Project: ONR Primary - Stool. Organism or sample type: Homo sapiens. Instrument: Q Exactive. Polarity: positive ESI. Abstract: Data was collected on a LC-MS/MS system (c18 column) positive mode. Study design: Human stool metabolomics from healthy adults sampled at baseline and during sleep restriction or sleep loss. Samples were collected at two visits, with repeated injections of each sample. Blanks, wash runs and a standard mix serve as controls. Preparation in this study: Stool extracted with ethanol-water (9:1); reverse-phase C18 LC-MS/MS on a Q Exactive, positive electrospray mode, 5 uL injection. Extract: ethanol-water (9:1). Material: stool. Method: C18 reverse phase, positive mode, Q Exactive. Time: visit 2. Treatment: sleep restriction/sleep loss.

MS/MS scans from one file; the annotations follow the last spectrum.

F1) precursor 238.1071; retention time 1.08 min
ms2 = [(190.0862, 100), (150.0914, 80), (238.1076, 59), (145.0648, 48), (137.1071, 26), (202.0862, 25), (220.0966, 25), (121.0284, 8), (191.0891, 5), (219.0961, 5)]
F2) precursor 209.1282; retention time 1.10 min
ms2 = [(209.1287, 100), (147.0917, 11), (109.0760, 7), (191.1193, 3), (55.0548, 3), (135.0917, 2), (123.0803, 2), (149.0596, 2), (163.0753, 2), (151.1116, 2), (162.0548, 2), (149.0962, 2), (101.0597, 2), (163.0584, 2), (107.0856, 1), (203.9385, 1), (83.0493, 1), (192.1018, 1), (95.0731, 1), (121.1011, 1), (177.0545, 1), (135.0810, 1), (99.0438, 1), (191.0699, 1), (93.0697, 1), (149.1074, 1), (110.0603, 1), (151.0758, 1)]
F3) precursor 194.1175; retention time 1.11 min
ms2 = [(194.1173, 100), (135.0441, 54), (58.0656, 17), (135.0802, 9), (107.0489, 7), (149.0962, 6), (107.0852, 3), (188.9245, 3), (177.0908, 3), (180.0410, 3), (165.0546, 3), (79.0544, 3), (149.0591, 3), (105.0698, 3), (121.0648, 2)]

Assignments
F1 (238.1071): Likely formula C12H15NO4 ([M+H]+, ion C12H16NO4+).
Peaks:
238.1076 = C12H16NO4+ (precursor)
220.0966 = C12H14NO3+ (loss of H2O)
202.0862 = C12H12NO2+ (loss of 2 H2O)
190.0862 = C11H12NO2+ (loss of CH4O2)
150.0914 = C9H12NO+ (loss of C3H4O3)
145.0648 = C10H9O+ (loss of C2H7NO3)
121.0284 = C7H5O2+
F2 (209.1282): Ion formula C11H17N2O2+; adduct and structure open.
Peaks:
209.1287 = C11H17N2O2+ (precursor)
192.1018 = C11H14NO2+ (loss of NH3)
163.0753 = C10H11O2+ (loss of CH6N2)
151.1116 = C10H15O+ (loss of CH2N2O)
151.0758 = C9H11O2+ (loss of C2H6N2)
149.1074 = C9H13N2+ (loss of C2H4O2)
149.0596 = C9H9O2+ (loss of C2H8N2)
147.0917 = C9H11N2+ (loss of C2H6O2)
135.0917 = C8H11N2+ (loss of C3H6O2)
135.0810 = C9H11O+ (loss of C2H6N2O)
123.0803 = C8H11O+ (loss of C3H6N2O)
110.0603 = C6H8NO+ (loss of C5H9NO)
109.0760 = C6H9N2+
107.0856 = C8H11+
101.0597 = C5H9O2+
99.0438 = C5H7O2+
93.0697 = C7H9+
83.0493 = C5H7O+
55.0548 = C4H7+
F3 (194.1175): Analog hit: Dimoxamine | CCC(N)Cc1cc(OC)c(C)cc1OC | [M+H]+ | delta -30.0470 | -C2H6. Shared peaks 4, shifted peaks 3. Likely C11H15NO2, observed as [M+H]+. The scaffold is a hypothesis.
Peaks:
194.1173 = C11H16NO2+ (precursor)
177.0908 = C11H13O2+ (loss of NH3)
135.0802 = C9H11O+ (loss of C2H5NO)
135.0441 = C8H7O2+ (loss of C3H9N)
107.0852 = C8H11+ (loss of C3H5NO2)
107.0489 = C7H7O+ (loss of C4H9NO)
105.0698 = C8H9+ (loss of C3H7NO2)
79.0544 = C6H7+
